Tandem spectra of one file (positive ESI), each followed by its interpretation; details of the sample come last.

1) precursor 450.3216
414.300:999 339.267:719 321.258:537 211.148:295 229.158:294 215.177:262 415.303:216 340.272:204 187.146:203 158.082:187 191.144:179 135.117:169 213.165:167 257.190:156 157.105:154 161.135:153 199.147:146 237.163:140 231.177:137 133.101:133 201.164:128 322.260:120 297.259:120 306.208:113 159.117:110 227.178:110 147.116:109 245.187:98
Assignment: glycodeoxycholic acid, CC(CCC(=O)NCC(=O)O)C1CCC2C3CCC4CC(O)CCC4(C)C3CC(O)C12C or a close isomer (C26H43NO5, [M+H]+). Likely class: Steroids and steroid derivatives. Confidence 0.95. RT 5.4 min.
Ranked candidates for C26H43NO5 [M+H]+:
glycodeoxycholic acid, CC(CCC(=O)NCC(=O)O)C1CCC2C3CCC4CC(O)CCC4(C)C3CC(O)C12C, p=0.46
Glycoursodeoxycholic acid, CC(CCC(=O)NCC(=O)O)C1CCC2C3C(O)CC4CC(O)CCC4(C)C3CCC12C, p=0.11
Glycohyodeoxycholic acid, CC(CCC(=O)NCC(=O)O)C1CCC2C3CC(O)C4CC(O)CCC4(C)C3CCC12C, p=0.05
not listed, p=0.38
Assigned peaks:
133.101 C10H13+
135.117 C10H15+
147.116 C11H15+
158.082 C7H12NO3+
159.117 C12H15+
201.164 C15H21+
211.148 C16H19+
229.158 C16H21O+
237.163 C18H21+
257.190 C18H25O+
321.258 C24H33+
339.267 C24H35O+
414.300 C26H40NO3+ (2 H2O lost)

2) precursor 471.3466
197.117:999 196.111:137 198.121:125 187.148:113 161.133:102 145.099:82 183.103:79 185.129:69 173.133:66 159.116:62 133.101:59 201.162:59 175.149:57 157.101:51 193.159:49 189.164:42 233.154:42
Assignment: Composition C30H47O4+; not identified further. Confidence 1.00. RT 5.7 min.
Assigned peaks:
133.101 C10H13+
157.101 C12H13+
159.116 C12H15+
161.133 C12H17+
173.133 C13H17+
187.148 C14H19+
189.164 C14H21+
193.159 C13H21O+
197.117 C11H17O3+

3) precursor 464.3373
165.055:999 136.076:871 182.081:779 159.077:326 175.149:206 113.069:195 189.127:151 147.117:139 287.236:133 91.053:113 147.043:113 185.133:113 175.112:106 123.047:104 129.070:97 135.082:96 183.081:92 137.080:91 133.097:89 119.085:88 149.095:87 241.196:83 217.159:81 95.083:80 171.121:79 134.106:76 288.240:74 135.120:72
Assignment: C27H46NO5+; most likely C27H45NO5 as [M+H]+. No structure assigned. Likely class: Carboxylic acids and derivatives. Confidence 0.93. RT 6.6 min.
Ranked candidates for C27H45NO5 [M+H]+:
CCCCCCC(O)CCCCCCCCCCC(=O)NC(Cc1ccc(O)cc1)C(=O)O (in silico), p=0.10
CCCCCCCC(O)CCCCCCCCCC(=O)NC(Cc1ccc(O)cc1)C(=O)O (in silico), p=0.08
not listed, p=0.82
Assigned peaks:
91.053 C7H7+
119.085 C9H11+
129.070 C10H9+
136.076 C8H10NO+
147.043 C9H7O2+
147.117 C11H15+
149.095 C10H13O+
165.055 C9H9O3+
175.112 C12H15O+
182.081 C9H12NO3+
183.081 C13H11O+
185.133 C14H17+
189.127 C13H17O+
217.159 C15H21O+
287.236 C20H31O+

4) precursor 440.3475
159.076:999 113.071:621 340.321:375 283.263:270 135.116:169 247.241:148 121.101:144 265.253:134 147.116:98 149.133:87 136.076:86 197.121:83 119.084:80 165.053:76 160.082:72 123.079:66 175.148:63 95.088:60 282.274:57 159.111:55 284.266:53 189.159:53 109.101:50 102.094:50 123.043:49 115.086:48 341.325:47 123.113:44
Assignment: C24H46N3O4+; most likely C24H45N3O4 as [M+H]+. No structure assigned. Likely class: Carboxylic acids and derivatives. Confidence 0.78. RT 7.0 min.
Assigned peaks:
109.101 C8H13+
113.071 C5H9N2O+
115.086 C5H11N2O+
121.101 C9H13+
123.043 C7H7O2+
135.116 C10H15+
136.076 C8H10NO+
147.116 C11H15+
149.133 C11H17+
159.076 C6H11N2O3+
165.053 C9H9O3+
175.148 C13H19+
189.159 C9H21N2O2+
247.241 C18H31+
283.263 C18H35O2+
340.321 C21H42NO2+

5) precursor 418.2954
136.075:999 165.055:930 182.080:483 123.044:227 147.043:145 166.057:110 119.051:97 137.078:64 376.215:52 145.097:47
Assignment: C25H40NO4+; most likely C25H39NO4 as [M+H]+. No structure assigned. Likely class: Carboxylic acids and derivatives. Confidence 0.94. RT 7.0 min.
Assigned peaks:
123.044 C7H7O2+
136.075 C8H10NO+
147.043 C9H7O2+
165.055 C9H9O3+
182.080 C9H12NO3+

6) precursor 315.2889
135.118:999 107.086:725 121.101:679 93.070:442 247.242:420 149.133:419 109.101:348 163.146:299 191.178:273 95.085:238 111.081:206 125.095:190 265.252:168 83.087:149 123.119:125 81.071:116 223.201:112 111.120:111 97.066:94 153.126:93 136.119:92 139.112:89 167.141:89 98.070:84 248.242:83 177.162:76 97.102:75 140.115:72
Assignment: C19H39O3+; most likely C19H38O3 as [M+H]+. No structure assigned. Likely class: Fatty Acyls. Confidence 0.98. RT 8.0 min.
Assigned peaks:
93.070 C7H9+
95.085 C7H11+
107.086 C8H11+
109.101 C8H13+
111.081 C7H11O+
121.101 C9H13+
135.118 C10H15+
139.112 C9H15O+
149.133 C11H17+
247.242 C18H31+ (CH8O3 lost)
265.252 C18H33O+ (CH6O2 lost)

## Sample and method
Species: Mus musculus
Mass spectrometer: impact
Material: caecum tissue
Extract: methanol-water (1:1)
Method: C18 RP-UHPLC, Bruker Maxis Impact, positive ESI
Health: healthy
Project: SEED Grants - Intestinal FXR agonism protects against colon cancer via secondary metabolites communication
